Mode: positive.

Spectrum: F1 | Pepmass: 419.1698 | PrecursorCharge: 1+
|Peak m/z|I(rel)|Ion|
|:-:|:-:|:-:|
|330.109|999|C18H18O6+•|
|167.070|682|C9H11O3+|
|315.086|477|C17H15O6+|
|205.086|358|C12H13O3+|
|217.086|325|C13H13O3+|
|173.060|284|C11H9O2+|
|331.113|239||
|247.096|153|C14H15O4+|
|383.149|134||
|107.049|119|C7H7O+|
|168.074|107||
|316.089|105||
|181.050|95|C9H9O4+|
|351.123|93|C21H19O5+ (CH8O3 lost)|
$$$$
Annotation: Level 3: C22H26O8 | [M+H]+ | syringaresinol or isomer | COc1cc(C2OCC3C(c4cc(OC)c(O)c(OC)c4)OCC23)cc(OC)c1O. Retention 3.3 min.

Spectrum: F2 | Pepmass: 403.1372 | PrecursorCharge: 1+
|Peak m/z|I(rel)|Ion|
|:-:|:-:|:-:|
|167.070|999|C9H11O3+|
|207.065|600|C11H11O4+|
|151.039|349|C8H7O3+|
|131.049|327|C9H7O+|
|219.065|190|C12H11O4+|
|137.060|160||
|181.049|129|C9H9O4+|
|221.081|121|C12H13O4+|
|168.074|108||
|208.069|103||
|163.075|84|C10H11O2+|
|153.055|82|C8H9O3+|
|265.107|64|C14H17O5+|
|179.070|63|C10H11O3+|
$$$$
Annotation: The ion is C21H23O8+. Retention 3.2 min.

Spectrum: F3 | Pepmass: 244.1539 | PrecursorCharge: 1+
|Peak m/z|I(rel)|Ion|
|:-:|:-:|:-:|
|227.128|999|C12H19O4+ (NH3 lost)|
|163.112|358|C11H15O+ (CH7NO3 lost)|
|135.117|190|C10H15+|
|228.131|161||
|95.085|87|C7H11+|
|145.101|81|C11H13+ (CH9NO4 lost)|
|181.122|78|C11H17O2+ (CH5NO2 lost)|
|105.034|68|C7H5O+|
|107.086|52|C8H11+|
|121.101|50|C9H13+|
|93.070|48|C7H9+|
|164.115|48||
|81.070|45|C6H9+|
|209.117|44|C12H17O3+ (H2O + NH3 lost)|
$$$$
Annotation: The ion is C12H22NO4+. Retention 3.3 min.

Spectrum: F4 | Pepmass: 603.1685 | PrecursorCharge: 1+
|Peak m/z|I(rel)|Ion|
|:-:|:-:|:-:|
|441.115|999|C21H22NaO9+|
|603.169|395|precursor|
|153.055|366|C8H9O3+|
|442.119|229||
|409.090|178|C20H18NaO8+|
|325.107|161|C19H17O5+|
|359.149|155|C20H23O6+|
|147.044|131|C9H7O2+|
|357.133|123|C20H21O6+|
|263.052|99|C11H12NaO6+|
|169.026|67|C9H6NaO2+|
|327.121|66||
|167.070|58|C9H11O3+|
|339.122|57||
$$$$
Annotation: Ion C27H32NaO14+, likely [M+Na]+ of C27H32O14; structure open. Retention 3.3 min.

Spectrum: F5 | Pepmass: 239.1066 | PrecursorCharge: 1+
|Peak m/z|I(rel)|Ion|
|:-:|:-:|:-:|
|239.107|999|precursor|
|115.054|208|C9H7+|
|161.060|128|C10H9O2+ (C6H6 lost)|
|211.112|108|C15H15O+ (CO lost)|
|179.085|55|C14H11+ (C2H4O2 lost)|
|91.054|51|C7H7+|
|224.083|50|C15H12O2+•|
|195.138|48||
|164.071|34||
|95.049|28|C6H7O+|
|123.044|23|C7H7O2+|
|208.088|22|C15H12O+•|
|137.060|21||
|116.057|21||
$$$$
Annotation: The ion is C16H15O2+. Retention 3.3 min.

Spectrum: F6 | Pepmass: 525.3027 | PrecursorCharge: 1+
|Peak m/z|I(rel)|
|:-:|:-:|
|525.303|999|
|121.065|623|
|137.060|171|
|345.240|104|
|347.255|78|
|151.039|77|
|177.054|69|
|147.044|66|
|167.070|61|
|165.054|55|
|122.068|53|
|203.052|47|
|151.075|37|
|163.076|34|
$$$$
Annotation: Unknown. Retention 3.3 min.

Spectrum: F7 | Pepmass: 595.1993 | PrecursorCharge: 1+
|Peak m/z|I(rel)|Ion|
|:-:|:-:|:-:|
|433.147|999|C20H26NaO9+|
|595.199|430|precursor|
|434.150|233||
|401.120|189|C19H22NaO8+|
|181.049|134|C9H9O4+|
|167.070|101|C9H11O3+|
|263.052|85|C11H12NaO6+|
|416.145|75||
|121.065|71||
|417.152|61||
|165.055|47|C9H9O3+|
|245.042|44|C11H10NaO5+|
|137.060|39||
|402.124|37||
$$$$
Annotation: Ion C26H36NaO14+, likely [M+Na]+ of C26H36O14; structure open. Retention 3.1 min.

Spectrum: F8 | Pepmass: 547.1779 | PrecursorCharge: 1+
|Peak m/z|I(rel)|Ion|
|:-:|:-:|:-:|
|385.126|999|C19H22NaO7+|
|547.178|862|precursor|
|353.100|431|C18H18NaO6+|
|386.129|211||
|369.131|181|C19H22NaO6+|
|121.065|171||
|143.047|101|C8H8NaO+|
|367.115|80|C19H20NaO6+|
|354.103|77||
|265.067|56|C11H14NaO6+|
|233.042|54|C10H10NaO5+|
|203.052|53||
|311.088|46||
$$$$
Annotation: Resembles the [M+Na]+ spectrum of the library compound (COC(=O)C1=COC(OC2OC(CO)C(O)C(O)C2O)C(=CCOC(=O)C=Cc2ccccc2)C1CC(=O)OCCc1ccc(O)cc1, m/z 693.2154); the precursor differs by -C9H6O2. 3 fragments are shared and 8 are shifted. Ion C25H32NaO12+, neutral C25H32O12. The formula is firmer than the structure. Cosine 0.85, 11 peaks. Retention 3.2 min.

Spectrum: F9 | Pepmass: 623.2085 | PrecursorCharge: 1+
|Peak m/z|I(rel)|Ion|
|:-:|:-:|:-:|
|623.210|999|precursor|
|426.128|559||
|427.131|132||
|411.105|131||
|205.047|79|C9H10NaO4+|
|137.060|59||
|165.055|51|C9H9O3+|
|121.065|40||
|177.053|34|C8H10NaO3+|
|167.070|34|C9H11O3+|
|412.106|32||
|181.050|32|C9H9O4+|
|175.037|30|C8H8NaO3+|
|204.039|25||
$$$$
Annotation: Ion C31H36NaO12+, likely [M+Na]+ of C31H36O12; structure open. Retention 3.2 min.

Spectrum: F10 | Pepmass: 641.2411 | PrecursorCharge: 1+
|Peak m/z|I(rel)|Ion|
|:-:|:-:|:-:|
|165.091|999|C10H13O2+|
|161.096|878|C11H13O+|
|137.096|512|C9H13O+|
|207.101|380|C12H15O3+|
|181.049|164|C9H9O4+|
|121.065|161||
|147.080|156|C10H11O+|
|109.101|152|C8H13+|
|189.091|150|C12H13O2+|
|107.049|111|C7H7O+|
|118.086|110||
|137.060|99||
|162.100|98||
|166.094|84||
$$$$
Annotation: The ion is C30H41O15+. Retention 3.1 min.

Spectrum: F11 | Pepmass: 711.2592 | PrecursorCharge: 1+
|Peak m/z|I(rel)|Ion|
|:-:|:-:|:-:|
|711.262|999|precursor|
|175.036|995|C8H8NaO3+|
|205.047|476|C9H10NaO4+|
|137.060|323||
|165.055|206|C9H9O3+|
|167.070|186|C9H11O3+|
|307.117|165||
|107.049|164|C7H7O+|
|121.065|158||
|131.049|152|C9H7O+|
|151.039|152|C8H7O3+|
|293.099|145|C13H18NaO6+|
|514.179|143|C25H31NaO10+•|
|105.034|129|C7H5O+|
$$$$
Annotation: Ion C35H44NaO14+, likely [M+Na]+ of C35H44O14; structure open. Retention 3.3 min.

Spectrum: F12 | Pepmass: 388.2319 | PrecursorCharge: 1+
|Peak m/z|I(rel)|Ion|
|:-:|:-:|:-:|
|167.107|999|C10H15O2+|
|307.189|647|C18H27O4+ (CH7NO3 lost)|
|335.185|421|C19H27O5+ (2 H2O + NH3 lost)|
|153.055|405|C8H9O3+|
|137.060|264||
|167.070|256|C9H11O3+|
|327.122|227||
|289.179|213|C18H25O3+ (CH9NO4 lost)|
|107.085|205|C8H11+|
|181.049|194|C9H9O4+|
|308.193|140||
|325.106|130||
|359.149|127||
|111.044|125|C6H7O2+|
$$$$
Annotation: Ion C19H34NO7+, likely [M+NH4]+ of C19H30O7; structure open. Retention 3.2 min.

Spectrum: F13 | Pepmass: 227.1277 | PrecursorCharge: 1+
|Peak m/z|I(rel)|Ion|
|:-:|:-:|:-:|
|163.112|999|C11H15O+ (CH2O2 + H2O lost)|
|227.128|983|precursor|
|135.117|621|C10H15+ (C2H4O4 lost)|
|145.101|323|C11H13+ (CH6O4 lost)|
|95.085|311|C7H11+|
|107.085|203|C8H11+|
|93.070|200|C7H9+|
|181.122|187|C11H17O2+ (CH2O2 lost)|
|121.101|144|C9H13+|
|164.115|136||
|81.070|116|C6H9+|
|79.054|107|C6H7+|
|119.085|99|C9H11+|
|83.086|84|C6H11+|
$$$$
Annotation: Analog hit: Dodecanedioic acid | O=C(O)CCCCCCCCCCC(=O)O | [M+H]+ | delta -4.0313 | -H4. (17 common, 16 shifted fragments) Formula C12H18O4, [M+H]+. The scaffold is a hypothesis. Retention 3.3 min.

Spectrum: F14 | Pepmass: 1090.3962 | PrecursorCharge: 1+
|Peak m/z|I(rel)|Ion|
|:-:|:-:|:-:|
|165.055|999|C9H9O3+|
|121.065|448||
|151.039|107|C8H7O3+|
|166.058|69||
|175.039|38||
|313.106|36||
|477.154|35||
|207.065|33||
|193.049|31||
$$$$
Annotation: Ion C48H68NO27+, likely [M+NH4]+ of C48H64O27; structure open. Retention 3.3 min.
Ranked candidates for C48H64O27 [M+NH4]+: Oleonuezhenide, CC=C1C(OC2OC(CO)C(O)C(O)C2O)OC=C(C(=O)OC)C1CC(=O)OCC1OC(OCCc2ccc(O)cc2)C(OC(=O)CC2C(C(=O)OC)=COC(OC3OC(CO)C(O)C(O)C3O)C2=CC)C(O)C1O (14%); CC=C1C(OC2OC(CO)C(O)C(O)C2O)OC=C(C(=O)OC)C1CC(=O)OCC1OC(OCCc2ccc(O)cc2)C(O)C(O)C1OC(=O)CC1C(C(=O)OC)=COC(OC2OC(CO)C(O)C(O)C2O)C1=CC (10%); CC=C1C(OC2OC(CO)C(O)C(O)C2O)OC=C(C(=O)OC)C1CC(=O)Oc1ccc(CCOC2OC(CCC(=O)OC3C(C(=O)OC)=COC(OC4OC(CO)C(O)C(O)C4O)C3=CC)C(O)C(O)C2O)cc1 (6%); CC=C1C(OC2OC(CO)C(O)C(O)C2O)OC=C(C(=O)OC)C1CC(=O)OCCc1ccc(OC2OC(COC(=O)CC3C(C(=O)OC)=COC(OC4OC(CO)C(O)C(O)C4O)C3=CC)C(O)C(O)C2O)cc1 (4%); CC=C1C(OC2OC(CO)C(O)C(O)C2O)OC=C(C(=O)OC)C1CC(=O)OC1C(O)C(CO)OC(OC2OC=C(C(=O)OC)C(CC(=O)OCC3OC(OCCc4ccc(O)cc4)C(O)C(O)C3O)C2=CC)C1O (3%); other (63%)

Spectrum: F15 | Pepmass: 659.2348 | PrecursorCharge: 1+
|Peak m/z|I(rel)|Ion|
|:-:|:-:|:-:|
|181.049|999|C9H9O4+|
|207.065|726|C11H11O4+|
|235.096|455|C13H15O4+|
|167.070|366|C9H11O3+|
|175.039|228||
|415.139|118||
|175.075|114|C11H11O2+|
|208.069|111||
|137.060|106||
|233.080|91|C13H13O4+|
|237.075|90||
|182.053|83||
|221.081|79|C12H13O4+|
|195.065|66|C10H11O4+|
$$$$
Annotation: Level 3: related to the [M+H]+ ion of HDPP-syringaresinol, COc1cc(C(=O)C(CO)Oc2c(OC)cc(C3OCC4C(c5cc(OC)c(O)c(OC)c5)OCC34)cc2OC)cc(OC)c1O, with +O (+15.9949 Da). (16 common, 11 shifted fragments) Ion C33H39O14+, neutral C33H38O14. Treat the relationship as a lead only. Retention 3.3 min.

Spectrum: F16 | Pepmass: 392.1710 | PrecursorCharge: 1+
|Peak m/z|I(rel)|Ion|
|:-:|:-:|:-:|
|137.060|999||
|233.081|174|C13H13O4+|
|189.091|162|C12H13O2+|
|121.065|142||
|175.075|87|C11H11O2+|
|311.127|82|C19H19O4+ (CH7NO3 lost)|
|138.063|78||
|329.138|64|C19H21O5+ (CH5NO2 lost)|
|149.023|63||
|157.065|56|C11H9O+|
|93.070|54||
|357.133|45|C20H21O6+ (H2O + NH3 lost)|
|139.075|44||
|174.067|41||
$$$$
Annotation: Level 3: C20H22O7 | [M+NH4]+ | Nortrachelogenin or isomer | COc1cc(CC2COC(=O)C2(O)Cc2ccc(O)c(OC)c2)ccc1O. (Lignans, neolignans and related compounds / Furanoid lignans). Retention 3.2 min.

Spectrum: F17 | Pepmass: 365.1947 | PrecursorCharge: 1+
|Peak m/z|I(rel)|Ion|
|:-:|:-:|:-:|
|365.193|999|precursor|
|121.065|232||
|259.169|200|C17H23O2+|
|243.174|106|C17H23O+|
|347.184|95|C20H27O5+ (H2O lost)|
|169.086|94|C9H13O3+|
|95.086|92|C7H11+|
|305.174|91|C18H25O4+ (C2H4O2 lost)|
|301.179|88|C19H25O3+ (CH2O2 + H2O lost)|
|289.179|87|C18H25O3+ (C2H4O3 lost)|
|241.159|80|C17H21O+|
|81.070|76|C6H9+|
|267.173|74|C19H23O+ (CH6O5 lost)|
|93.070|72|C7H9+|
$$$$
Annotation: Ion C20H29O6+, likely [M+H]+ of C20H28O6; structure open. Retention 3.2 min.

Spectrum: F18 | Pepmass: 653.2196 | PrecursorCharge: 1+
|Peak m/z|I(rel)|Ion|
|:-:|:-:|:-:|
|205.047|999|C9H10NaO4+|
|653.220|597|precursor|
|121.065|268||
|177.054|203|C10H9O3+|
|426.128|155||
|206.050|139||
|428.143|136|C21H25NaO8+•|
|137.060|110||
|230.055|95||
|429.148|87||
|456.138|84||
|427.132|61||
|218.055|55||
|415.135|54|C20H24NaO8+|
$$$$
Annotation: Ion C32H38NaO13+, likely [M+Na]+ of C32H38O13; structure open. Likely class: Furanoid lignans. Retention 3.2 min.

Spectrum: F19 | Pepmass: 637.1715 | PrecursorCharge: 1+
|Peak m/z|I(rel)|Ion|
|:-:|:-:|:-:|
|475.121|999|C21H24NaO11+|
|637.172|328|precursor|
|476.124|247||
|181.050|233|C9H9O4+|
|443.095|165|C20H20NaO10+|
|121.065|143||
|203.031|140|C9H8NaO4+|
|167.070|139|C9H11O3+|
|137.060|134||
|165.055|86|C9H9O3+|
|147.044|58|C9H7O2+|
|177.055|53|C10H9O3+|
|131.049|46|C9H7O+|
$$$$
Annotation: Ion C27H34NaO16+, likely [M+Na]+ of C27H34O16; structure open. Retention 3.1 min.

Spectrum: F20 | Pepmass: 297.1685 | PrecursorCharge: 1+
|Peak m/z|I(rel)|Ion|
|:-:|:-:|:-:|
|233.154|999|C15H21O2+ (CH2O2 + H2O lost)|
|251.163|204|C15H23O3+ (CH2O2 lost)|
|234.157|197||
|215.143|185|C15H19O+ (CH6O4 lost)|
|121.101|113|C9H13+|
|197.132|102|C15H17+|
|173.132|51|C13H17+|
|279.158|39||
|261.148|38||
|252.167|36||
|243.138|36||
|105.070|33||
|216.146|30||
$$$$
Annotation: Ion C16H25O5+, likely [M+H]+ of C16H24O5; structure open. Retention 3.2 min.

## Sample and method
Species: Mus musculus
MS platform: Q Exactive
Preparation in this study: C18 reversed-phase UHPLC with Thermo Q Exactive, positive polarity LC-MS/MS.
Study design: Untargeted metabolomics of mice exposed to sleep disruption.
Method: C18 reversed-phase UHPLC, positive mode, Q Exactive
Strain: C57BL/6N
Treatment: sleep disruption (group not specified)
Data set: ONR MouseStudy
MassIVE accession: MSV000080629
